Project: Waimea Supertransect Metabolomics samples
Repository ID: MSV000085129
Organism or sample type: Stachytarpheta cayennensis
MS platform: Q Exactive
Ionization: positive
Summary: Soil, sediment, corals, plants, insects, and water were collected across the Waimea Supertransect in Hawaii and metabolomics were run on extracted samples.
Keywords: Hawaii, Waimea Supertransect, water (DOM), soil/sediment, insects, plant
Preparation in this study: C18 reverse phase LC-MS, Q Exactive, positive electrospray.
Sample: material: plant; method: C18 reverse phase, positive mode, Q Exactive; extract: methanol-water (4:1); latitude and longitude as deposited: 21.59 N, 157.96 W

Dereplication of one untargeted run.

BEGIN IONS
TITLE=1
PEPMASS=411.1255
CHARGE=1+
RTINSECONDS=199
231.0625 999 C11H12NaO4+ (C6H12O6 lost)
411.1257 405 C17H24NaO10+ precursor
199.0363 389 C10H8NaO3+
203.0521 293 C6H12NaO6+
213.0520 72 C11H10NaO3+ (C6H14O7 lost)
249.1481 61 C15H21O3+ (C2H3NaO7 lost)
231.1374 39
201.1271 38
203.0680 38
189.1270 29
251.0888 29
233.1532 28
213.1275 26
203.1426 24
END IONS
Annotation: C17H24NaO10+; most likely C17H24O10 as [M+Na]+. No structure assigned.
Chance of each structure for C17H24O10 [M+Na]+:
- COC(=O)C1=COC(OC2OC(CO)C(O)C(O)C2O)C2C1=CCC2(C)O 10%
- none of these 90%

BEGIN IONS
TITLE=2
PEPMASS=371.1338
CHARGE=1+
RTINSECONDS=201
165.0909 999 C10H13O2+
211.0963 947 C11H15O4+ (C6H8O5 lost)
105.0702 693 C8H9+
177.0545 449 C10H9O3+ (C7H14O6 lost)
195.0650 440 C10H11O4+ (C7H12O5 lost)
125.0598 374 C7H9O2+
193.0858 371 C11H13O3+ (C6H10O6 lost)
133.0648 335 C9H9O+
191.0700 335 C11H11O3+ (C6H12O6 lost)
151.0752 165 C9H11O2+
149.0596 153 C9H9O2+
79.0548 151 C6H7+
107.0494 136 C7H7O+
81.0704 94 C6H9+
END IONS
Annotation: The ion is C17H23O9+.
Chance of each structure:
- Verbenalin, COC(=O)C1=COC(OC2OC(CO)C(O)C(O)C2O)C2C(C)CC(=O)C12 as [M+H-H2O]+ 17%
- COC(=O)C1=COC(OC2OC3COC(C3O)C2O)C2C(C)C(=O)CC12 as [M+H]+ 4%
- none of these 79%

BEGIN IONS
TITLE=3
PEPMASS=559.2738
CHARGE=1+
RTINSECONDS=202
233.1536 999 C15H21O2+
251.1642 703 C15H23O3+
215.1430 562 C15H19O+
187.1481 329 C14H19+
85.0289 300 C4H5O2+
159.1169 297 C12H15+
173.1324 281 C13H17+
203.1440 269 C14H19O+
145.1011 256 C11H13+
197.1324 239 C15H17+
173.0964 236 C12H13O+
201.1268 206 C14H17O+
231.1379 194 C15H19O2+
119.0857 190 C9H11+
END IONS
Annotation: The ion is C27H43O12+.

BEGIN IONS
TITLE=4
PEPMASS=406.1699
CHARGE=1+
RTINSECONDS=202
211.0963 999 C11H15O4+ (C6H13NO6 lost)
165.0909 486 C10H13O2+
97.0288 277 C5H5O2+
193.0858 226 C11H13O3+
105.0702 208 C8H9+
125.0597 132 C7H9O2+
133.0647 85 C9H9O+
151.0751 64 C9H11O2+
107.0495 47 C7H7O+
197.0807 46 C10H13O4+
179.0700 30
79.0548 30
115.0390 19
81.0704 16
END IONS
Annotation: C17H28NO10+; most likely C17H24O10 as [M+NH4]+. No structure assigned.

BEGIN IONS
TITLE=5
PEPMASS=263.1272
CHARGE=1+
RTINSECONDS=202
245.1169 999 C15H17O3+ (H2O lost)
217.1221 453 C14H17O2+ (CH2O2 lost)
227.1064 360 C15H15O2+ (2 H2O lost)
199.1116 344 C14H15O+ (CH2O2 + H2O lost)
263.1274 336 C15H19O4+ precursor
230.0935 257 C14H14O3+•
189.1272 150 C13H17O+ (C2H2O3 lost)
203.1065 149 C13H15O2+ (C2H4O2 lost)
202.0984 147 C13H14O2+•
171.1168 104 C13H15+ (C2H4O4 lost)
201.1269 101 C14H17O+ (CH2O3 lost)
173.0960 101 C12H13O+ (C3H6O3 lost)
161.0959 70 C11H13O+ (C4H6O3 lost)
212.0830 67
END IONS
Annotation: C15H19O4+; most likely C15H18O4 as [M+H]+. No structure assigned.
